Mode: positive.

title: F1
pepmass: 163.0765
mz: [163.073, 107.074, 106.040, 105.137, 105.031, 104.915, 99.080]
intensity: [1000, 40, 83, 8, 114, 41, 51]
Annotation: No annotation. Retention 281 s.

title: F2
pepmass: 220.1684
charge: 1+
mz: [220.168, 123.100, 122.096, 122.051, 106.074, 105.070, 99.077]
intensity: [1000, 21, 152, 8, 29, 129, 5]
label: ["C14H22NO+ precursor", null, "C8H12N+ (loss of C6H10O)", null, null, "C8H9+ (loss of C6H13NO)", null]
Annotation: Likely formula C14H21NO ([M+H]+, ion C14H22NO+). (p = 1.00). Retention 285 s.
Ranked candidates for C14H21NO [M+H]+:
  3-methyl-N-(2-phenylethyl)pentanamide, CCC(C)CC(=O)NCCc1ccccc1, p=0.13
  Phenylethylamide 219.2, CCCCCC(=O)NCCc1ccccc1, p=0.09
  other, p=0.78

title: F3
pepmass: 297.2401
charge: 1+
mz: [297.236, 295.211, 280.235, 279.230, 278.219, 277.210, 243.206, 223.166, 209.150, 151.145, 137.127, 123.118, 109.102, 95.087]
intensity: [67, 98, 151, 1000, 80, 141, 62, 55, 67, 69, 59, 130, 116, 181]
label: [null, null, null, "C18H31O2+ (loss of H2O)", null, null, null, null, null, null, null, "C9H15+ (loss of C9H18O3)", "C8H13+ (loss of C10H20O3)", "C7H11+"]
Annotation: Composition C18H33O3+; not identified further. (p = 1.00). Retention 287 s.

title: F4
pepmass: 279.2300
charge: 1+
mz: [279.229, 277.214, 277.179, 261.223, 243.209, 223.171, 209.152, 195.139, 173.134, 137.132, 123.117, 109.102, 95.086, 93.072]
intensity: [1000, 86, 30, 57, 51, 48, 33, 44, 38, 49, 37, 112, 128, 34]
label: ["C18H31O2+ precursor", null, null, "C18H29O+ (loss of H2O)", "C18H27+ (loss of 2 H2O)", "C14H23O2+ (loss of C4H8)", "C13H21O2+ (loss of C5H10)", "C12H19O2+ (loss of C6H12)", null, "C10H17+ (loss of C8H14O2)", "C9H15+ (loss of C9H16O2)", "C8H13+ (loss of C10H18O2)", "C7H11+ (loss of C11H20O2)", "C7H9+ (loss of C11H22O2)"]
Annotation: Composition C18H31O2+; not identified further. (p = 0.99). Retention 290 s.

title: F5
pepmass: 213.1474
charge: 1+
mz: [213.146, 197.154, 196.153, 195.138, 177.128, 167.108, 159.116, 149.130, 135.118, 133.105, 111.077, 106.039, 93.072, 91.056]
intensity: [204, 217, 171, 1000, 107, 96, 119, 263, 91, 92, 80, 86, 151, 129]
label: ["C12H21O3+ precursor", null, null, "C12H19O2+ (loss of H2O)", "C12H17O+ (loss of 2 H2O)", "C10H15O2+ (loss of C2H6O)", "C12H15+ (loss of 3 H2O)", null, "C10H15+ (loss of C2H6O3)", null, null, null, "C7H9+ (loss of C5H12O3)", "C7H7+ (loss of C5H14O3)"]
Annotation: Composition C12H21O3+; not identified further. (p = 0.91). Retention 310 s.

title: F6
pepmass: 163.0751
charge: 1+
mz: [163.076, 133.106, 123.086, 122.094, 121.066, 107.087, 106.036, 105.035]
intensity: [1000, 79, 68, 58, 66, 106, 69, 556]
label: ["C10H11O2+ precursor", null, null, null, "C8H9O+ (loss of C2H2O)", "C8H11+ (loss of C2O2)", null, "C7H5O+ (loss of C3H6O)"]
Annotation: Likely formula C10H10O2 ([M+H]+, ion C10H11O2+). (p = 0.91). Retention 314 s.
Ranked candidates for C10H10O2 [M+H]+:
  Benzoylacetone, CC(=O)CC(=O)c1ccccc1, p=0.39
  Allyl benzoate, C=CCOC(=O)c1ccccc1, p=0.18
  1-(7-methoxycyclohepta-1,3,4,6-tetraen-1-yl)ethanone, COC1=CC=C=CC=C1C(C)=O, p=0.08
  other, p=0.35

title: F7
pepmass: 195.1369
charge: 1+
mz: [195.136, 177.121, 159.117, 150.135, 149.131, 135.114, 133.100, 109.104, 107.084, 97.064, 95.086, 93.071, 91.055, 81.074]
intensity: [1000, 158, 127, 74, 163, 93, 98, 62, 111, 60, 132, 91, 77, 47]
label: ["C12H19O2+ precursor", null, "C12H15+ (loss of 2 H2O)", null, "C11H17+ (loss of CH2O2)", null, "C10H13+ (loss of C2H6O2)", null, "C8H11+ (loss of C4H8O2)", "C6H9O+ (loss of C6H10O)", "C7H11+ (loss of C5H8O2)", "C7H9+ (loss of C5H10O2)", "C7H7+ (loss of C5H12O2)", null]
Annotation: Composition C12H19O2+; not identified further. Class: Lactones. (p = 0.99). Retention 315 s.
Ranked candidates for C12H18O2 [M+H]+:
  5-[(2Z,5Z)-octa-2,5-dienyl]oxolan-2-one, CCC=CCC=CCC1CCC(=O)O1, p=0.04
  8-oxatricyclo[5.3.3.01,7]tridecan-9-one, O=C1CC23CCCCCC2(CCC3)O1, p=0.03
  CC1(C)C2CCC(C2)C12CCC(=O)O2, p=0.03
  other, p=0.90

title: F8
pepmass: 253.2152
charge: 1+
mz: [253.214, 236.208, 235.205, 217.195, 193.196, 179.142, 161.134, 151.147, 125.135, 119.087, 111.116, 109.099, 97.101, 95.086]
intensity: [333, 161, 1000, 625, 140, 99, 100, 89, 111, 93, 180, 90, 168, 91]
label: ["C16H29O2+ precursor", null, "C16H27O+ (loss of H2O)", "C16H25+ (loss of 2 H2O)", "C14H25+ (loss of C2H4O2)", "C12H19O+ (loss of C4H10O)", null, "C11H19+ (loss of C5H10O2)", null, "C9H11+ (loss of C7H18O2)", "C8H15+ (loss of C8H14O2)", null, "C7H13+ (loss of C9H16O2)", "C7H11+ (loss of C9H18O2)"]
Annotation: Composition C16H29O2+; not identified further. (p = 0.99). Retention 333 s.

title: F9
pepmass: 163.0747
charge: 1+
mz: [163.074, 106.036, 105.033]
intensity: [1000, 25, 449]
label: ["C10H11O2+ precursor", null, "C7H5O+ (loss of C3H6O)"]
Annotation: Composition C10H11O2+; not identified further. (p = 1.00). Retention 357 s.
Ranked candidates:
  Allyl benzoate, C=CCOC(=O)c1ccccc1 as [M+H]+, p=0.38
  Benzoylacetone, CC(=O)CC(=O)c1ccccc1 as [M+H]+, p=0.11
  3-hydroxypropyl benzoate, O=C(OCCCO)c1ccccc1 as [M+H-H2O]+, p=0.06
  other, p=0.45

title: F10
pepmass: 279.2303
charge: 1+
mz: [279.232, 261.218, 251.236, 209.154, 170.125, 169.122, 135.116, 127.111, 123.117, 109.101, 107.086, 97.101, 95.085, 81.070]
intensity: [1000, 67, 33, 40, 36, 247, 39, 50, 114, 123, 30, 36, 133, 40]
label: ["C18H31O2+ precursor", null, "C17H31O+ (loss of CO)", "C13H21O2+ (loss of C5H10)", null, "C10H17O2+ (loss of C8H14)", "C10H15+ (loss of C8H16O2)", "C8H15O+ (loss of C10H16O)", "C9H15+ (loss of C9H16O2)", "C8H13+ (loss of C10H18O2)", "C8H11+ (loss of C10H20O2)", "C7H13+ (loss of C11H18O2)", "C7H11+ (loss of C11H20O2)", "C6H9+ (loss of C12H22O2)"]
Annotation: Composition C18H31O2+; not identified further. (p = 1.00). Retention 381 s.

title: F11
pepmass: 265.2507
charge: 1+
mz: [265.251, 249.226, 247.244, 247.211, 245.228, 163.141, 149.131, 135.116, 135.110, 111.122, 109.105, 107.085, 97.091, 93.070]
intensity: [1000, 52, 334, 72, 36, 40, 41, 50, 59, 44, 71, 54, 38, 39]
label: ["C18H33O+ precursor", null, "C18H31+ (loss of H2O)", null, null, null, "C11H17+ (loss of C7H16O)", "C10H15+ (loss of C8H18O)", null, null, null, "C8H11+ (loss of C10H22O)", null, "C7H9+ (loss of C11H24O)"]
Annotation: Composition C18H33O+; not identified further. (p = 0.94). Retention 389 s.

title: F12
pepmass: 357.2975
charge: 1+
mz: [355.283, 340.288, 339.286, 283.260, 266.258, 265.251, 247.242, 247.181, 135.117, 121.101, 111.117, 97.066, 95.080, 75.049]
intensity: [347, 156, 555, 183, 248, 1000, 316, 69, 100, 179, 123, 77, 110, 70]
label: [null, null, "C21H39O3+ (loss of H2O)", "C18H35O2+ (loss of C3H6O2)", null, "C18H33O+ (loss of C3H8O3)", "C18H31+ (loss of C3H10O4)", null, "C10H15+", "C9H13+", "C8H15+", "C6H9O+", null, null]
Annotation: Likely formula C21H40O4 ([M+H]+, ion C21H41O4+). Class: Glycerolipids. (p = 0.94). Retention 434 s.

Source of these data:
Source: Homo sapiens
Mass spectrometer: maXis
Study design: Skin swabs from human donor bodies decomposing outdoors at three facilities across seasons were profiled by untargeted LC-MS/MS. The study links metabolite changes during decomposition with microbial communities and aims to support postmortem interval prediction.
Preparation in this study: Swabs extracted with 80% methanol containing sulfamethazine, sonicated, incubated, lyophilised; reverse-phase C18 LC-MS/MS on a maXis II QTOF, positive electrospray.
Sample: extract: 80% methanol; material: skin swab; treatment: decomposition of donor body outdoors; method: reverse phase C18, positive ESI, maXis II; clinical group: deceased
Dataset: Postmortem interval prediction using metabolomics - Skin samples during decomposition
